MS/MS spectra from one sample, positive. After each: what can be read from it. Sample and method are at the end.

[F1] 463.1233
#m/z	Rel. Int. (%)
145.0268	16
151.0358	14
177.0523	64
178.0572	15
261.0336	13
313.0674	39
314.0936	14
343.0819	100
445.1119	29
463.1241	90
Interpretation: Ion formula C22H23O11+; adduct and structure open. (p = 0.98). Retention 152 s.
Annotated peaks: m/z 145.0268 C9H5O2+; m/z 313.0674 C17H13O6+; m/z 343.0819 C18H15O7+; m/z 445.1119 C22H21O10+; m/z 463.1241 C22H23O11+ precursor

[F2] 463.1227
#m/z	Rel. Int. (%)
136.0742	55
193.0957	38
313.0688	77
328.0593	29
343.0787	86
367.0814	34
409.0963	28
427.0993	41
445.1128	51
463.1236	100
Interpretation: Ion formula C22H23O11+; adduct and structure open. Class: Flavonoids. (p = 1.00). Retention 154 s.
Annotated peaks: m/z 313.0688 C17H13O6+; m/z 343.0787 C18H15O7+; m/z 367.0814 C20H15O7+; m/z 427.0993 C22H19O9+; m/z 445.1128 C22H21O10+; m/z 463.1236 C22H23O11+ precursor

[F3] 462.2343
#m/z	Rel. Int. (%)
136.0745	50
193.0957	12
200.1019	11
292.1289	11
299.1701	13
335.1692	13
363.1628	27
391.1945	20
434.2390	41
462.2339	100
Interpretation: Likely formula C22H31N5O6 ([M+H]+, ion C22H32N5O6+). Class: Carboxylic acids and derivatives. (p = 0.99). Retention 154 s.
Annotated peaks: m/z 200.1019 C8H14N3O3+; m/z 292.1289 C14H18N3O4+; m/z 299.1701 C13H23N4O4+; m/z 335.1692 C16H23N4O4+; m/z 363.1628 C17H23N4O5+; m/z 391.1945 C19H27N4O5+; m/z 434.2390 C21H32N5O5+; m/z 462.2339 C22H32N5O6+ precursor

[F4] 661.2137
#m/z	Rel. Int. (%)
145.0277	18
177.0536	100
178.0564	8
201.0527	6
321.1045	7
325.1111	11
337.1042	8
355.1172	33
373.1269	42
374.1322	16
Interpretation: Ion formula C32H37O15+; adduct and structure open. (p = 0.98). Retention 157 s.
Annotated peaks: m/z 145.0277 C9H5O2+; m/z 177.0536 C10H9O3+; m/z 201.0527 C12H9O3+; m/z 321.1045 C9H21O12+; m/z 325.1111 C12H21O10+; m/z 337.1042 C20H17O5+; m/z 355.1172 C20H19O6+; m/z 373.1269 C20H21O7+

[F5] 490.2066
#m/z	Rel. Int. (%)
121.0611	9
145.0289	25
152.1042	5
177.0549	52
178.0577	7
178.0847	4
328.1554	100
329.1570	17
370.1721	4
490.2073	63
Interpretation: Likely formula C25H31NO9 ([M+H]+, ion C25H32NO9+). (p = 0.96). Retention 162 s.
Annotated peaks: m/z 145.0289 C9H5O2+; m/z 177.0549 C10H9O3+; m/z 178.0847 C10H12NO2+; m/z 328.1554 C19H22NO4+; m/z 490.2073 C25H32NO9+ precursor

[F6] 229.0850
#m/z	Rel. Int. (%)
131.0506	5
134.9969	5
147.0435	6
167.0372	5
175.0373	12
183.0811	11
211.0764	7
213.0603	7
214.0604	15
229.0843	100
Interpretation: Ion formula C14H13O3+; adduct and structure open. (p = 0.97). Retention 165 s.
Annotated peaks: m/z 147.0435 C9H7O2+; m/z 175.0373 C10H7O3+; m/z 183.0811 C13H11O+; m/z 211.0764 C14H11O2+; m/z 229.0843 C14H13O3+ precursor
Candidates, with the chance of each: Seselin, CC1(C)C=Cc2c(ccc3ccc(=O)oc23)O1 as [M+H]+, p=10%; Marmesin, CC(C)(O)C1Cc2cc3ccc(=O)oc3cc2O1 as [M+H-H2O]+, p=4%; 1-methyl-2,3-dihydro-1H-benzo[f]chromene-7,10-dione, CC1CCOc2ccc3c(c21)C(=O)C=CC3=O as [M+H]+, p=4%; not listed, p=82%

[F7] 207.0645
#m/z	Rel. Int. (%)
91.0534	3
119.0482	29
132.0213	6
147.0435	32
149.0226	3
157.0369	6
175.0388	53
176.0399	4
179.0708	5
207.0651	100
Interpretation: Ion formula C11H11O4+; adduct and structure open. Class: Cinnamic acids and derivatives. May be an in-source fragment. (p = 1.00). Retention 167 s.
Annotated peaks: m/z 91.0534 C7H7+; m/z 119.0482 C8H7O+; m/z 147.0435 C9H7O2+; m/z 149.0226 C8H5O3+; m/z 175.0388 C10H7O3+; m/z 179.0708 C10H11O3+; m/z 207.0651 C11H11O4+ precursor

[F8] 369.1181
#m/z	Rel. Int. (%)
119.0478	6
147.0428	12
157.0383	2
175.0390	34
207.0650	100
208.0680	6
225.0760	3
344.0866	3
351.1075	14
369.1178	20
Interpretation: Ion formula C17H21O9+; adduct and structure open. Class: Cinnamic acids and derivatives. (p = 1.00). Retention 168 s.
Annotated peaks: m/z 119.0478 C8H7O+; m/z 147.0428 C9H7O2+; m/z 175.0390 C10H7O3+; m/z 207.0650 C11H11O4+; m/z 351.1075 C17H19O8+; m/z 369.1178 C17H21O9+ precursor

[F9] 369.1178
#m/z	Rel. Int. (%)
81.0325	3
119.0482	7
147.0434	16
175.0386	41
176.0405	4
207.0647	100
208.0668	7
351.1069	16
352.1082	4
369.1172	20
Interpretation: Ion formula C17H21O9+; adduct and structure open. Class: Cinnamic acids and derivatives. (p = 1.00). Retention 168 s.
Annotated peaks: m/z 119.0482 C8H7O+; m/z 147.0434 C9H7O2+; m/z 175.0386 C10H7O3+; m/z 207.0647 C11H11O4+; m/z 351.1069 C17H19O8+; m/z 369.1172 C17H21O9+ precursor

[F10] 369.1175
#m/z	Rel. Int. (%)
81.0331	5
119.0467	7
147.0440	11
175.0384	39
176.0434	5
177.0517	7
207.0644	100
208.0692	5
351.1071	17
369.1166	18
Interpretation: Ion formula C17H21O9+; adduct and structure open. Class: Cinnamic acids and derivatives. (p = 1.00). Retention 169 s.
Annotated peaks: m/z 81.0331 C5H5O+; m/z 147.0440 C9H7O2+; m/z 175.0384 C10H7O3+; m/z 207.0644 C11H11O4+; m/z 351.1071 C17H19O8+; m/z 369.1166 C17H21O9+ precursor

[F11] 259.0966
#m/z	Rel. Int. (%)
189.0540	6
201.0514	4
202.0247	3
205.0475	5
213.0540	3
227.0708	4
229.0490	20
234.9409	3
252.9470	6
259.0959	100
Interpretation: Ion formula C15H15O4+; adduct and structure open. (p = 0.99). Retention 190 s.
Annotated peaks: m/z 189.0540 C11H9O3+; m/z 205.0475 C11H9O4+; m/z 213.0540 C13H9O3+; m/z 227.0708 C14H11O3+; m/z 229.0490 C13H9O4+; m/z 259.0959 C15H15O4+ precursor
Candidates for C15H14O4 [M+H]+, with the chance of each: 5-Methoxyseselin, COc1cc2c(c3oc(=O)ccc13)C=CC(C)(C)O2, p=10%; Xanthoxyletin, COc1c2c(cc3oc(=O)ccc13)OC(C)(C)C=C2, p=7%; Alloxanthoxyletin, COc1cc2oc(=O)ccc2c2c1C=CC(C)(C)O2, p=7%; 4-methoxy-8,8-dimethylpyrano[2,3-f]chromen-2-one, COc1cc(=O)oc2c3c(ccc12)OC(C)(C)C=C3, p=6%; 3-methoxy-8,8-dimethylpyrano[2,3-f]chromen-2-one, COc1cc2ccc3c(c2oc1=O)C=CC(C)(C)O3, p=3%; not listed, p=67%

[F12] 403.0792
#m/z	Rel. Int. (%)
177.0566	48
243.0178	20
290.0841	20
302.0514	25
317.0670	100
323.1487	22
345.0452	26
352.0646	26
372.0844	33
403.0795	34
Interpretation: No annotation. Retention 199 s.

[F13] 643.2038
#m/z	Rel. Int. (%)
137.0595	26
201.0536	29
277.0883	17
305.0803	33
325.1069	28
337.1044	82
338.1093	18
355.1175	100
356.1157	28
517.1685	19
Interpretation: Ion formula C32H35O14+; adduct and structure open. Class: 2-arylbenzofuran flavonoids. (p = 0.98). Retention 201 s.
Annotated peaks: m/z 137.0595 C8H9O2+; m/z 201.0536 C12H9O3+; m/z 305.0803 C19H13O4+; m/z 325.1069 C19H17O5+; m/z 337.1044 C20H17O5+; m/z 355.1175 C20H19O6+; m/z 517.1685 C26H29O11+

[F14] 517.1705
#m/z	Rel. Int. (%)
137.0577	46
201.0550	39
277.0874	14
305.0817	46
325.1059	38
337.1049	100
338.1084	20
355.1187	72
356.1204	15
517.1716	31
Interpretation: Ion formula C26H29O11+; adduct and structure open. Class: 2-arylbenzofuran flavonoids. (p = 0.99). Retention 211 s.
Annotated peaks: m/z 201.0550 C12H9O3+; m/z 277.0874 C18H13O3+; m/z 305.0817 C19H13O4+; m/z 325.1059 C19H17O5+; m/z 337.1049 C20H17O5+; m/z 355.1187 C20H19O6+; m/z 517.1716 C26H29O11+ precursor

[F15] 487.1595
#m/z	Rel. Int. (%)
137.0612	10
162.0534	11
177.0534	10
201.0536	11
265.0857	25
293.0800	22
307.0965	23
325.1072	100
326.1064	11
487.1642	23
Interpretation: Ion formula C25H27O10+; adduct and structure open. (p = 0.95). Retention 211 s.
Annotated peaks: m/z 177.0534 C10H9O3+; m/z 201.0536 C12H9O3+; m/z 265.0857 C17H13O3+; m/z 293.0800 C18H13O4+; m/z 307.0965 C19H15O4+; m/z 325.1072 C19H17O5+; m/z 487.1642 C25H27O10+ precursor

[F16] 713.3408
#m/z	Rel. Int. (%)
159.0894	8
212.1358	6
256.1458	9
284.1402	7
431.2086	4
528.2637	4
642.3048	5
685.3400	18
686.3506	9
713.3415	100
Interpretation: Likely formula C37H44N8O7 ([M+H]+, ion C37H45N8O7+). Class: Carboxylic acids and derivatives. (p = 0.94). Retention 236 s.
Annotated peaks: m/z 212.1358 C5H18N5O4+; m/z 284.1402 C16H18N3O2+; m/z 642.3048 C34H40N7O6+; m/z 685.3400 C36H45N8O6+; m/z 713.3415 C37H45N8O7+ precursor
Candidates for C37H44N8O7 [M+H]+, with the chance of each: CC1NC(=O)CNC(=O)CNC(=O)C(Cc2ccccc2)NC(=O)C(Cc2c[nH]c3ccccc23)NC(=O)C2CCCN2C(=O)C2CCCN2C1=O (in silico), p=21%; not listed, p=79%

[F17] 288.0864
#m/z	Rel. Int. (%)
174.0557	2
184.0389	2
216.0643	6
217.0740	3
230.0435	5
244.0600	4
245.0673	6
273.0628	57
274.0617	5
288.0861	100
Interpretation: Likely formula C15H13NO5 ([M+H]+, ion C15H14NO5+). (p = 1.00). Retention 252 s.
Annotated peaks: m/z 184.0389 C11H6NO2+; m/z 216.0643 C12H10NO3+; m/z 230.0435 C12H8NO4+; m/z 244.0600 C13H10NO4+; m/z 288.0861 C15H14NO5+ precursor

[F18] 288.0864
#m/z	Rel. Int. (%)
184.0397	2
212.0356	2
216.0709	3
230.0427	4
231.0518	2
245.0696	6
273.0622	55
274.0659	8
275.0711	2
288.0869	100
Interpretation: Likely formula C15H13NO5 ([M+H]+, ion C15H14NO5+). (p = 0.96). Retention 253 s.
Annotated peaks: m/z 230.0427 C12H8NO4+; m/z 288.0869 C15H14NO5+ precursor

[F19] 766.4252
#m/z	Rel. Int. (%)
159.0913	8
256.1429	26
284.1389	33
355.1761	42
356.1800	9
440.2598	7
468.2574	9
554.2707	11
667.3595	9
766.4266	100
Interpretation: Likely formula C38H55N9O8 ([M+H]+, ion C38H56N9O8+). Class: Carboxylic acids and derivatives. (p = 0.95). Retention 257 s.
Annotated peaks: m/z 159.0913 C10H11N2+; m/z 667.3595 C33H47N8O7+; m/z 766.4266 C38H56N9O8+ precursor

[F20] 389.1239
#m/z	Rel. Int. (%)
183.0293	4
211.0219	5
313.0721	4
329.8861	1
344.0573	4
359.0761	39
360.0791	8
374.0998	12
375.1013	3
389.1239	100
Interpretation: Likely formula C20H20O8 ([M+H]+, ion C20H21O8+). Class: Flavonoids. (p = 0.96). Retention 274 s.
Annotated peaks: m/z 183.0293 C8H7O5+; m/z 211.0219 C9H7O6+; m/z 313.0721 C17H13O6+; m/z 359.0761 C18H15O8+; m/z 389.1239 C20H21O8+ precursor

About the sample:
Source: Citrus sinensis
Instrument: maXis 4G
Study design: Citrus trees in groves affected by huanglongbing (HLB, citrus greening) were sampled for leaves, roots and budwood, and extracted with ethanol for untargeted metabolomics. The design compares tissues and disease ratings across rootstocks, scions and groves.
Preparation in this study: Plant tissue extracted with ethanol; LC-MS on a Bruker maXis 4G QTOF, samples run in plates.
Strain: Valencia
Health: Sick
Hlb disease rating: 5
Material: Budwood
Genotype: rootstock: Swingle
Title: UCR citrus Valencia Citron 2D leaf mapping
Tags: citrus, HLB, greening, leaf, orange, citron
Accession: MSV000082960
